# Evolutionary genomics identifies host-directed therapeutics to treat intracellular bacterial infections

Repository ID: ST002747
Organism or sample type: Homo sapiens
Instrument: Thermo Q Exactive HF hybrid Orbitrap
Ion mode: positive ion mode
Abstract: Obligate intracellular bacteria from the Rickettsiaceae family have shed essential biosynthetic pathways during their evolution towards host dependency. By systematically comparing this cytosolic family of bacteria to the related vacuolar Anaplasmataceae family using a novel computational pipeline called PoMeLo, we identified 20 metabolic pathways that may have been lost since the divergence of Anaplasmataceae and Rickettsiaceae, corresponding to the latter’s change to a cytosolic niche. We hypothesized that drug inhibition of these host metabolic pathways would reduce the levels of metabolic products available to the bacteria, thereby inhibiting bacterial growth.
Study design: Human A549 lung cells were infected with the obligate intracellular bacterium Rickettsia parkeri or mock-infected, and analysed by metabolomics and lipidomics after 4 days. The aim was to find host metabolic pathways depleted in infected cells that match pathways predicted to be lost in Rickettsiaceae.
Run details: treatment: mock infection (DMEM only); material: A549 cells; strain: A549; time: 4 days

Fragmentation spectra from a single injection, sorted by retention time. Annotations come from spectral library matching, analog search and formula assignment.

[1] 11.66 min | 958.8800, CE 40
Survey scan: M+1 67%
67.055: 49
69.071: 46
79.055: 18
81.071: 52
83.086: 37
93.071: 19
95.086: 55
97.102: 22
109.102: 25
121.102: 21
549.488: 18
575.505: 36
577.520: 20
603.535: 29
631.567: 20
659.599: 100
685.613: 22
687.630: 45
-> triacylglycerol; TG 58:3; C61H112O6; [M+NH4]+.
Fragment ions: m/z 67.055 C5H7+ | m/z 69.071 C5H9+ | m/z 79.055 C6H7+ | m/z 81.071 C6H9+ | m/z 83.086 C6H11+ | m/z 93.071 C7H9+ | m/z 95.086 C7H11+ | m/z 97.102 C7H13+ | m/z 109.102 C8H13+ | m/z 121.102 C9H13+

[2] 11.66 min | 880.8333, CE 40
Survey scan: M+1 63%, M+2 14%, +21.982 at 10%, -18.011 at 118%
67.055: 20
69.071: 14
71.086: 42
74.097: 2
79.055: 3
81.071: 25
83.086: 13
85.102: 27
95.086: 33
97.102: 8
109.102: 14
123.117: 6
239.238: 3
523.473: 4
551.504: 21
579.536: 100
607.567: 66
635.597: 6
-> Level 3: TG 52:0 | C55H106O6 | [M+NH4]+.
Fragment ions: m/z 67.055 C5H7+ | m/z 69.071 C5H9+ | m/z 71.086 C5H11+ | m/z 81.071 C6H9+ | m/z 83.086 C6H11+ | m/z 85.102 C6H13+ | m/z 95.086 C7H11+ | m/z 97.102 C7H13+ | m/z 109.102 C8H13+ | m/z 123.117 C9H15+

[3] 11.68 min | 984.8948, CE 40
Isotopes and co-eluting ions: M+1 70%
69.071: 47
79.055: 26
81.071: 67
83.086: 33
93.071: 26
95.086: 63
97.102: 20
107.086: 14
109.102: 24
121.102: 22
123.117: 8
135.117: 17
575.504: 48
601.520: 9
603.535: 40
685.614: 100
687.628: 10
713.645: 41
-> [M+NH4]+ of TG 60:4, C63H114O6 (rule-based lipid annotation). Only the total of carbons and double bonds is known.
Fragment ions: m/z 69.071 C5H9+ | m/z 79.055 C6H7+ | m/z 81.071 C6H9+ | m/z 83.086 C6H11+ | m/z 93.071 C7H9+ | m/z 95.086 C7H11+ | m/z 97.102 C7H13+ | m/z 107.086 C8H11+ | m/z 109.102 C8H13+ | m/z 121.102 C9H13+ | m/z 123.117 C9H15+ | m/z 135.117 C10H15+

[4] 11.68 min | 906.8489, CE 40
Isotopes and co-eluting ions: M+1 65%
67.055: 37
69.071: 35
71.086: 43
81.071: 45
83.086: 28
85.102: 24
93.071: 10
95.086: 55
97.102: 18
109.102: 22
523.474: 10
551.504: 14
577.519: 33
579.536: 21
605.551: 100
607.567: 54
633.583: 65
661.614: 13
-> [M+NH4]+ of TG 54:1, C57H108O6 (rule-based lipid annotation).
Fragment ions: m/z 67.055 C5H7+ | m/z 69.071 C5H9+ | m/z 71.086 C5H11+ | m/z 81.071 C6H9+ | m/z 83.086 C6H11+ | m/z 85.102 C6H13+ | m/z 93.071 C7H9+ | m/z 95.086 C7H11+ | m/z 97.102 C7H13+ | m/z 109.102 C8H13+ | m/z 523.474 C33H63O4+

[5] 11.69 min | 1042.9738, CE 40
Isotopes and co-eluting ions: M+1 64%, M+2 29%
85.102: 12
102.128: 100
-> Ion formula C67H128NO6+; adduct and structure open. Likely class: Glycerolipids.
Fragment ions: m/z 85.102 C6H13+

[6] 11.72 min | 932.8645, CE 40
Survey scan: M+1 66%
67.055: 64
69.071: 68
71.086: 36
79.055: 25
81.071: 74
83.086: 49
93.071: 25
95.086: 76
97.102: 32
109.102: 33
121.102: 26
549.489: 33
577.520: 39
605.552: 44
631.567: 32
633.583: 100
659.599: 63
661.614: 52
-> triacylglycerol; TG 56:2; C59H110O6; [M+NH4]+. Sum composition; the individual chains are not resolved.
Fragment ions: m/z 67.055 C5H7+ | m/z 69.071 C5H9+ | m/z 71.086 C5H11+ | m/z 79.055 C6H7+ | m/z 81.071 C6H9+ | m/z 83.086 C6H11+ | m/z 93.071 C7H9+ | m/z 95.086 C7H11+ | m/z 97.102 C7H13+ | m/z 109.102 C8H13+ | m/z 121.102 C9H13+ | m/z 605.552 C39H73O4+ | m/z 633.583 C41H77O4+

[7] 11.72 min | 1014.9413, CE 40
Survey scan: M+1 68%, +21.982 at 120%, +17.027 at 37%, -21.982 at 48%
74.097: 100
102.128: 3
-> Unassigned.

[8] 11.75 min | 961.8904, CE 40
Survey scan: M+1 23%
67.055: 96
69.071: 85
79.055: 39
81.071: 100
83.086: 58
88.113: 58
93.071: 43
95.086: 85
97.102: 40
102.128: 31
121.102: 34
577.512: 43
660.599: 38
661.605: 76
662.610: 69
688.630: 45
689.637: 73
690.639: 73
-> Ion formula C60H117N2O6+; adduct and structure open. Another ion of the same compound would help confirm this.
Fragment ions: m/z 67.055 C5H7+ | m/z 69.071 C5H9+ | m/z 79.055 C6H7+ | m/z 81.071 C6H9+ | m/z 83.086 C6H11+ | m/z 88.113 C5H14N+ | m/z 93.071 C7H9+ | m/z 95.086 C7H11+ | m/z 97.102 C7H13+ | m/z 102.128 C6H16N+ | m/z 121.102 C9H13+ | m/z 577.512 C36H67NO4+• | m/z 661.605 C42H79NO4+• | m/z 662.610 C42H80NO4+ | m/z 688.630 C44H82NO4+ | m/z 689.637 C44H83NO4+•

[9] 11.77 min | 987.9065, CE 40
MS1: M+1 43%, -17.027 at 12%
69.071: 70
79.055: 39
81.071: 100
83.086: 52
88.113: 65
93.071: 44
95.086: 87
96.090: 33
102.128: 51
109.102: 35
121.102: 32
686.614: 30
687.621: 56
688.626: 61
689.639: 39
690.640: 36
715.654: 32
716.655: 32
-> Ion formula C62H119N2O6+; adduct and structure open. Another ion of the same compound would help confirm this.
Fragment ions: m/z 69.071 C5H9+ | m/z 79.055 C6H7+ | m/z 81.071 C6H9+ | m/z 83.086 C6H11+ | m/z 88.113 C5H14N+ | m/z 93.071 C7H9+ | m/z 95.086 C7H11+ | m/z 102.128 C6H16N+ | m/z 109.102 C8H13+ | m/z 121.102 C9H13+ | m/z 686.614 C44H80NO4+ | m/z 687.621 C44H81NO4+• | m/z 688.626 C44H82NO4+ | m/z 715.654 C46H85NO4+•

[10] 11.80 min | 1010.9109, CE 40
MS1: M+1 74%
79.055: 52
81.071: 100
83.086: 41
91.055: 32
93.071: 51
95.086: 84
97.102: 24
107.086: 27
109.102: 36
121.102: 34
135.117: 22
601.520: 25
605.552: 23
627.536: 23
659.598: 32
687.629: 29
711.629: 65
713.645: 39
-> Lipid: TG 62:5 (C65H116O6, [M+NH4]+).
Fragment ions: m/z 79.055 C6H7+ | m/z 81.071 C6H9+ | m/z 83.086 C6H11+ | m/z 91.055 C7H7+ | m/z 93.071 C7H9+ | m/z 95.086 C7H11+ | m/z 97.102 C7H13+ | m/z 107.086 C8H11+ | m/z 109.102 C8H13+ | m/z 121.102 C9H13+ | m/z 135.117 C10H15+ | m/z 605.552 C39H73O4+

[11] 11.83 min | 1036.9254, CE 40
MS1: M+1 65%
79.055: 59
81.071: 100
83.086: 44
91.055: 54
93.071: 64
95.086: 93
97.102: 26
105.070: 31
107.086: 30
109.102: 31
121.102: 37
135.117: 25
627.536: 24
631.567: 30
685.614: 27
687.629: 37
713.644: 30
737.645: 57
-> Ion formula C67H122NO6+; adduct and structure open. Likely class: Glycerolipids.
Fragment ions: m/z 79.055 C6H7+ | m/z 81.071 C6H9+ | m/z 83.086 C6H11+ | m/z 91.055 C7H7+ | m/z 93.071 C7H9+ | m/z 95.086 C7H11+ | m/z 97.102 C7H13+ | m/z 105.070 C8H9+ | m/z 107.086 C8H11+ | m/z 109.102 C8H13+ | m/z 121.102 C9H13+ | m/z 135.117 C10H15+

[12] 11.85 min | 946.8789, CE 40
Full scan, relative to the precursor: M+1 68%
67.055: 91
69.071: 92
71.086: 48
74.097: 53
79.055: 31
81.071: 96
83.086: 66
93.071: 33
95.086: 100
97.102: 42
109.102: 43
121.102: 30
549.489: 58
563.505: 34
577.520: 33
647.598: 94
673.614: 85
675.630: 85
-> Ion formula C60H116NO6+; adduct and structure open. Likely class: Glycerolipids.
Fragment ions: m/z 67.055 C5H7+ | m/z 69.071 C5H9+ | m/z 71.086 C5H11+ | m/z 79.055 C6H7+ | m/z 81.071 C6H9+ | m/z 83.086 C6H11+ | m/z 93.071 C7H9+ | m/z 95.086 C7H11+ | m/z 97.102 C7H13+ | m/z 109.102 C8H13+ | m/z 121.102 C9H13+ | m/z 563.505 C36H67O4+

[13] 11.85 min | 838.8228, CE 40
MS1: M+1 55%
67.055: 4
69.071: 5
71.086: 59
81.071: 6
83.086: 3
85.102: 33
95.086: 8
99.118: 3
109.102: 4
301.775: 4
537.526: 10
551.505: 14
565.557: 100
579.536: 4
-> Best ion formula, uncertain: C53H108NO5+.
Fragment ions: m/z 69.071 C5H9+ | m/z 71.086 C5H11+ | m/z 81.071 C6H9+ | m/z 85.102 C6H13+ | m/z 95.086 C7H11+ | m/z 537.526 C35H69O3+ | m/z 565.557 C37H73O3+

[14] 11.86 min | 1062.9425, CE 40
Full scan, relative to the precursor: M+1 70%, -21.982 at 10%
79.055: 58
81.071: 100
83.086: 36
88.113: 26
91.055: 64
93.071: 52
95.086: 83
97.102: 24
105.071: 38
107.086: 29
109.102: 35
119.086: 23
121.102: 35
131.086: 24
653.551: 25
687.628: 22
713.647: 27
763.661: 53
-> Ion formula C69H124NO6+; adduct and structure open. Likely class: Glycerolipids.
Fragment ions: m/z 79.055 C6H7+ | m/z 81.071 C6H9+ | m/z 83.086 C6H11+ | m/z 91.055 C7H7+ | m/z 93.071 C7H9+ | m/z 95.086 C7H11+ | m/z 97.102 C7H13+ | m/z 105.071 C8H9+ | m/z 107.086 C8H11+ | m/z 109.102 C8H13+ | m/z 119.086 C9H11+ | m/z 121.102 C9H13+ | m/z 131.086 C10H11+ | m/z 713.647 C47H85O4+

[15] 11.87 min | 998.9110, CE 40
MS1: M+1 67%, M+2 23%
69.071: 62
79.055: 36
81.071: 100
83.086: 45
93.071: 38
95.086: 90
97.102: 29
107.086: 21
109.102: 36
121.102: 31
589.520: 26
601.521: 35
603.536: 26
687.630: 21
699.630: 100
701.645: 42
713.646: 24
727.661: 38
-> [M+NH4]+ of TG 61:4, C64H116O6 (rule-based lipid annotation). Only the total of carbons and double bonds is known.
Fragment ions: m/z 69.071 C5H9+ | m/z 79.055 C6H7+ | m/z 81.071 C6H9+ | m/z 83.086 C6H11+ | m/z 93.071 C7H9+ | m/z 95.086 C7H11+ | m/z 97.102 C7H13+ | m/z 107.086 C8H11+ | m/z 109.102 C8H13+ | m/z 121.102 C9H13+ | m/z 601.521 C39H69O4+ | m/z 713.646 C47H85O4+

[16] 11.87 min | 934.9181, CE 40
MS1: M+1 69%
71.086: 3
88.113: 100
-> No annotation.

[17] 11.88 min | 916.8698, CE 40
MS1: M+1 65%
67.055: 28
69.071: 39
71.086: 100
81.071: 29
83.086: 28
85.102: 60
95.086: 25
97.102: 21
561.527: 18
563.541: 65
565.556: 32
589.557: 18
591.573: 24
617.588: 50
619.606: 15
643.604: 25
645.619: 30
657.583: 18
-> Ion C59H114NO5+, likely [M+NH4]+ of C59H110O5; structure open. Likely class: Glycerolipids.
Fragment ions: m/z 67.055 C5H7+ | m/z 69.071 C5H9+ | m/z 71.086 C5H11+ | m/z 81.071 C6H9+ | m/z 83.086 C6H11+ | m/z 85.102 C6H13+ | m/z 95.086 C7H11+ | m/z 97.102 C7H13+ | m/z 561.527 C37H69O3+ | m/z 563.541 C37H71O3+ | m/z 589.557 C39H73O3+ | m/z 591.573 C39H75O3+ | m/z 617.588 C41H77O3+ | m/z 619.606 C41H79O3+

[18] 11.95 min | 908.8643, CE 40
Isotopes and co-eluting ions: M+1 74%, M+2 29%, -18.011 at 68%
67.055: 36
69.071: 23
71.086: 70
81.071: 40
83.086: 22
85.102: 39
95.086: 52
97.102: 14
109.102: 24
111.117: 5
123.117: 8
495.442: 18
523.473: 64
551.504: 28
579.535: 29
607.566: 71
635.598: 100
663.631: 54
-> Level 3: TG 54:0 | C57H110O6 | [M+NH4]+. Sum composition; the individual chains are not resolved.
Fragment ions: m/z 67.055 C5H7+ | m/z 69.071 C5H9+ | m/z 71.086 C5H11+ | m/z 81.071 C6H9+ | m/z 83.086 C6H11+ | m/z 85.102 C6H13+ | m/z 95.086 C7H11+ | m/z 97.102 C7H13+ | m/z 109.102 C8H13+ | m/z 111.117 C8H15+ | m/z 123.117 C9H15+ | m/z 495.442 C31H59O4+ | m/z 663.631 C43H83O4+

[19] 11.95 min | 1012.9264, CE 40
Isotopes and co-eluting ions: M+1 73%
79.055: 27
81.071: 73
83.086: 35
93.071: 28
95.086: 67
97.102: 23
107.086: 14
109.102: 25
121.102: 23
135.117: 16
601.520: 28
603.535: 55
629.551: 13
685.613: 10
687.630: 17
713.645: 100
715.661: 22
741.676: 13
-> Lipid: TG 62:4 (C65H118O6, [M+NH4]+).
Fragment ions: m/z 79.055 C6H7+ | m/z 81.071 C6H9+ | m/z 83.086 C6H11+ | m/z 93.071 C7H9+ | m/z 95.086 C7H11+ | m/z 97.102 C7H13+ | m/z 107.086 C8H11+ | m/z 109.102 C8H13+ | m/z 121.102 C9H13+ | m/z 135.117 C10H15+

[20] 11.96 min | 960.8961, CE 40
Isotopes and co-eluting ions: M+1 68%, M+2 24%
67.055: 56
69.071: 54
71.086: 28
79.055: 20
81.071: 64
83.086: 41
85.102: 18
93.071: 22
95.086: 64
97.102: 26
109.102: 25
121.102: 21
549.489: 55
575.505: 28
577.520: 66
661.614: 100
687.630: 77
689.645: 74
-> triacylglycerol; TG 58:2; C61H114O6; [M+NH4]+.
Fragment ions: m/z 67.055 C5H7+ | m/z 69.071 C5H9+ | m/z 71.086 C5H11+ | m/z 79.055 C6H7+ | m/z 81.071 C6H9+ | m/z 83.086 C6H11+ | m/z 85.102 C6H13+ | m/z 93.071 C7H9+ | m/z 95.086 C7H11+ | m/z 97.102 C7H13+ | m/z 109.102 C8H13+ | m/z 121.102 C9H13+ | m/z 575.505 C37H67O4+

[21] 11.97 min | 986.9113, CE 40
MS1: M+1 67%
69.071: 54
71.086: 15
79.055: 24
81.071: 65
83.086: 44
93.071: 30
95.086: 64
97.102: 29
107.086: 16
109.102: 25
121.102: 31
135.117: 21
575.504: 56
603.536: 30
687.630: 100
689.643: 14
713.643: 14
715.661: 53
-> Lipid: TG 60:3 (C63H116O6, [M+NH4]+).
Fragment ions: m/z 69.071 C5H9+ | m/z 71.086 C5H11+ | m/z 79.055 C6H7+ | m/z 81.071 C6H9+ | m/z 83.086 C6H11+ | m/z 93.071 C7H9+ | m/z 95.086 C7H11+ | m/z 97.102 C7H13+ | m/z 107.086 C8H11+ | m/z 109.102 C8H13+ | m/z 121.102 C9H13+ | m/z 135.117 C10H15+

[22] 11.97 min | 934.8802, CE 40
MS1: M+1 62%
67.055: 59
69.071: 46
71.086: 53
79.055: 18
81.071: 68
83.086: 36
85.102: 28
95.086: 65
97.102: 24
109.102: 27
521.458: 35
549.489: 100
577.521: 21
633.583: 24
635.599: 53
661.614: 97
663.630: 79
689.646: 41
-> Level 3: TG 56:1 | C59H112O6 | [M+NH4]+. Only the total of carbons and double bonds is known.
Fragment ions: m/z 67.055 C5H7+ | m/z 69.071 C5H9+ | m/z 71.086 C5H11+ | m/z 79.055 C6H7+ | m/z 81.071 C6H9+ | m/z 83.086 C6H11+ | m/z 85.102 C6H13+ | m/z 95.086 C7H11+ | m/z 97.102 C7H13+ | m/z 109.102 C8H13+ | m/z 577.521 C37H69O4+ | m/z 633.583 C41H77O4+ | m/z 635.599 C41H79O4+

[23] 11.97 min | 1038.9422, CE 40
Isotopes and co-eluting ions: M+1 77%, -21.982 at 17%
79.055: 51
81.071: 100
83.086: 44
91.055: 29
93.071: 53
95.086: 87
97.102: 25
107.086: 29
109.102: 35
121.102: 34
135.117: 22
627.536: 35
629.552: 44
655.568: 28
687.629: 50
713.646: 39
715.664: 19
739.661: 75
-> Ion formula C67H124NO6+; adduct and structure open. Likely class: Glycerolipids.
Fragment ions: m/z 79.055 C6H7+ | m/z 81.071 C6H9+ | m/z 83.086 C6H11+ | m/z 91.055 C7H7+ | m/z 93.071 C7H9+ | m/z 95.086 C7H11+ | m/z 97.102 C7H13+ | m/z 107.086 C8H11+ | m/z 109.102 C8H13+ | m/z 121.102 C9H13+ | m/z 135.117 C10H15+ | m/z 629.552 C41H73O4+ | m/z 655.568 C43H75O4+ | m/z 715.664 C47H87O4+

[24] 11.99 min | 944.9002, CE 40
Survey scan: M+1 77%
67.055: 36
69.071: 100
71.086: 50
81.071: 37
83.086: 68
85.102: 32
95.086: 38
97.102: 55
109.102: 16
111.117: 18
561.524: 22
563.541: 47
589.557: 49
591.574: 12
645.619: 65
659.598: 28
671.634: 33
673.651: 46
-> Best ion formula, uncertain: C61H118NO5+.
Fragment ions: m/z 67.055 C5H7+ | m/z 69.071 C5H9+ | m/z 71.086 C5H11+ | m/z 81.071 C6H9+ | m/z 83.086 C6H11+ | m/z 85.102 C6H13+ | m/z 95.086 C7H11+ | m/z 97.102 C7H13+ | m/z 109.102 C8H13+ | m/z 111.117 C8H15+ | m/z 591.574 C39H75O3+

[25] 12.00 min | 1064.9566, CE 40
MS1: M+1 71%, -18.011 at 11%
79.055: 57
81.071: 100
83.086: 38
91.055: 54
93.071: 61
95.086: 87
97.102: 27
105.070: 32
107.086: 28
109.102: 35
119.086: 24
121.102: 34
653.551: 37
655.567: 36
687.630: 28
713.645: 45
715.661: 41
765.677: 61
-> Ion formula C69H126NO6+; adduct and structure open. Likely class: Glycerolipids.
Fragment ions: m/z 79.055 C6H7+ | m/z 81.071 C6H9+ | m/z 83.086 C6H11+ | m/z 91.055 C7H7+ | m/z 93.071 C7H9+ | m/z 95.086 C7H11+ | m/z 97.102 C7H13+ | m/z 105.070 C8H9+ | m/z 107.086 C8H11+ | m/z 109.102 C8H13+ | m/z 119.086 C9H11+ | m/z 121.102 C9H13+

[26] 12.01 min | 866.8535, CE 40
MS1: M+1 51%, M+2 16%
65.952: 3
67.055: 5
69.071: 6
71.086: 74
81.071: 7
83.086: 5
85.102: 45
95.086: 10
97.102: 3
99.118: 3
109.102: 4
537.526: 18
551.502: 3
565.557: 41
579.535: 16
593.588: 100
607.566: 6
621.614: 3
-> Level 3: C55H108O5 | [M+NH4]+ | TG O-52:0 or isomer.
Fragment ions: m/z 71.086 C5H11+ | m/z 85.102 C6H13+ | m/z 99.118 C7H15+ | m/z 537.526 C35H69O3+ | m/z 593.588 C39H77O3+

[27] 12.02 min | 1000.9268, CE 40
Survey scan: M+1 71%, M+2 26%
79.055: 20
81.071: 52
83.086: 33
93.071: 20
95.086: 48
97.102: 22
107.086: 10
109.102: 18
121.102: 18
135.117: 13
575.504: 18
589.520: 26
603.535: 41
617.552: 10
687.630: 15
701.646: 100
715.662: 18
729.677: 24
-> [M+NH4]+ of TG 61:3, C64H118O6 (rule-based lipid annotation).
Fragment ions: m/z 79.055 C6H7+ | m/z 81.071 C6H9+ | m/z 83.086 C6H11+ | m/z 93.071 C7H9+ | m/z 95.086 C7H11+ | m/z 97.102 C7H13+ | m/z 107.086 C8H11+ | m/z 109.102 C8H13+ | m/z 121.102 C9H13+ | m/z 135.117 C10H15+ | m/z 715.662 C47H87O4+

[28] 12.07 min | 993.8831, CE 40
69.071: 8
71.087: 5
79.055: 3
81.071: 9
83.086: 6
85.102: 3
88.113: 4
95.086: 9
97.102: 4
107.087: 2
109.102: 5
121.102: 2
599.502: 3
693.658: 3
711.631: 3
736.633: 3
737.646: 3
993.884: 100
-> Best ion formula, uncertain: C63H118NaO6+.
Fragment ions: m/z 69.071 C5H9+ | m/z 71.087 C5H11+ | m/z 79.055 C6H7+ | m/z 81.071 C6H9+ | m/z 83.086 C6H11+ | m/z 85.102 C6H13+ | m/z 95.086 C7H11+ | m/z 97.102 C7H13+ | m/z 107.087 C8H11+ | m/z 109.102 C8H13+ | m/z 121.102 C9H13+ | m/z 737.646 C47H86NaO4+ | m/z 993.884 C63H118NaO6+ precursor

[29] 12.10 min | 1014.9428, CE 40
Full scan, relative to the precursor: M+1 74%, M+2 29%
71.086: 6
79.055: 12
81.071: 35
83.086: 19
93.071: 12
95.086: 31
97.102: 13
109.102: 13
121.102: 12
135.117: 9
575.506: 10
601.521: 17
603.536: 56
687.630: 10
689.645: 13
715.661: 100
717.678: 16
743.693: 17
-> [M+NH4]+ of TG 62:3, C65H120O6 (rule-based lipid annotation). Sum composition; the individual chains are not resolved.
Fragment ions: m/z 71.086 C5H11+ | m/z 79.055 C6H7+ | m/z 81.071 C6H9+ | m/z 83.086 C6H11+ | m/z 93.071 C7H9+ | m/z 95.086 C7H11+ | m/z 97.102 C7H13+ | m/z 109.102 C8H13+ | m/z 121.102 C9H13+ | m/z 135.117 C10H15+ | m/z 575.506 C37H67O4+ | m/z 601.521 C39H69O4+ | m/z 717.678 C47H89O4+ | m/z 743.693 C49H91O4+
